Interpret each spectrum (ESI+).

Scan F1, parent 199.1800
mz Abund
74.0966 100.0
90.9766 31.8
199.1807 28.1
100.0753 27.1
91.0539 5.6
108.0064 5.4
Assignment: Fragment formulas: 100.0753 C5H10NO+, 74.0966 C4H12N+. Likely formula C11H22N2O ([M+H]+, ion C11H23N2O+). Likely class: Organic carbonic acids and derivatives. Confidence 0.99. Retention time: 12.0 min.
Chance of each structure for C11H22N2O [M+H]+: 3-cyclohexyl-1,1-diethylurea, CCN(CC)C(=O)NC1CCCCC1 (15%) | none of these (85%)

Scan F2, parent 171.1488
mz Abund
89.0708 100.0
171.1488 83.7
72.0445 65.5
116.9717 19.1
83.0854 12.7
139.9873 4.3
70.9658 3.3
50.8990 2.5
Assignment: Peaks explained: 89.0708 C3H9N2O+, 83.0854 C6H11+, 72.0445 C3H6NO+. Likely formula C9H18N2O ([M+H]+, ion C9H19N2O+). Confidence 0.96. Retention time: 12.2 min.
Chance of each structure for C9H18N2O [M+H]+: 3-Cyclohexyl-1,1-dimethylurea, CN(C)C(=O)NC1CCCCC1 (29%) | none of these (71%)

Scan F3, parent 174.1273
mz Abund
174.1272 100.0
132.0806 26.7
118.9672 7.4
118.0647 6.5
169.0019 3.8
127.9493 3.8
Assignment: Main product ions: 132.0806 C9H10N+, 118.0647 C8H8N+. Likely formula C12H15N ([M+H]+, ion C12H16N+). Confidence 0.90. Retention time: 12.5 min.

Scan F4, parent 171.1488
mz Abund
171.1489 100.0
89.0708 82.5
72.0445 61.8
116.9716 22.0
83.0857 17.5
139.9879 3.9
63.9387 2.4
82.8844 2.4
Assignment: Fragments: 89.0708 C3H9N2O+, 72.0445 C3H6NO+. Likely formula C9H18N2O ([M+H]+, ion C9H19N2O+). Confidence 0.96. Retention time: 12.7 min.
Chance of each structure for C9H18N2O [M+H]+: 3-Cyclohexyl-1,1-dimethylurea, CN(C)C(=O)NC1CCCCC1 (29%) | none of these (71%)

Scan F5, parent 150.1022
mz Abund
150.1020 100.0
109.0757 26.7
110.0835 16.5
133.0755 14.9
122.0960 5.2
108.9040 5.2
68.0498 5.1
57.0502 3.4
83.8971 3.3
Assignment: Fragment formulas: 133.0755 C8H9N2+, 109.0757 C6H9N2+. Composition C8H12N3+; not identified further. Confidence 1.00. Retention time: 13.6 min.

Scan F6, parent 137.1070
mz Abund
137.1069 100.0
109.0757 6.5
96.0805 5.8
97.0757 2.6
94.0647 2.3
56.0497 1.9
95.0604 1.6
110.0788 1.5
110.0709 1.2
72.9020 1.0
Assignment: Assigned ions: 109.0757 C6H9N2+, 97.0757 C5H9N2+, 96.0805 C6H10N+, 94.0647 C6H8N+. Composition C8H13N2+; not identified further. Confidence 1.00. Retention time: 13.7 min.

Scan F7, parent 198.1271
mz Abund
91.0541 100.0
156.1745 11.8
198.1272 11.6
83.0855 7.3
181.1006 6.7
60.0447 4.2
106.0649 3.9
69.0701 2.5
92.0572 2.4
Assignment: Fragment formulas: 181.1006 C14H13+, 91.0541 C7H7+, 83.0855 C6H11+. Composition C14H16N+; not identified further. Confidence 1.00. Retention time: 13.8 min.

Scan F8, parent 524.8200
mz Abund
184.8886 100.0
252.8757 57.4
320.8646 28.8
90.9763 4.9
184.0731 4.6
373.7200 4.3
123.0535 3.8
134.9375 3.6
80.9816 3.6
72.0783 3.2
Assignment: No annotation. Retention time: 13.9 min.

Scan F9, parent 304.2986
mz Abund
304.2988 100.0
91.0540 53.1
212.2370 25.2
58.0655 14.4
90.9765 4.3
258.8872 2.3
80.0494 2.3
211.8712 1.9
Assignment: Assigned ions: 212.2370 C14H30N+, 91.0540 C7H7+, 80.0494 C5H6N+, 58.0655 C3H8N+. Benzododecinium, CCCCCCCCCCCC[N+](C)(C)Cc1ccccc1 or a close isomer (C21H38N, [M]+). Confidence 0.95. Retention time: 13.9 min.
Chance of each structure for C21H38N [M]+: Benzododecinium, CCCCCCCCCCCC[N+](C)(C)Cc1ccccc1 (48%) | none of these (52%)

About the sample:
Mass spectrometer: Q Exactive
Sample metadata: run type: blank
Study: ABX 3D Mouse Plates 22-28
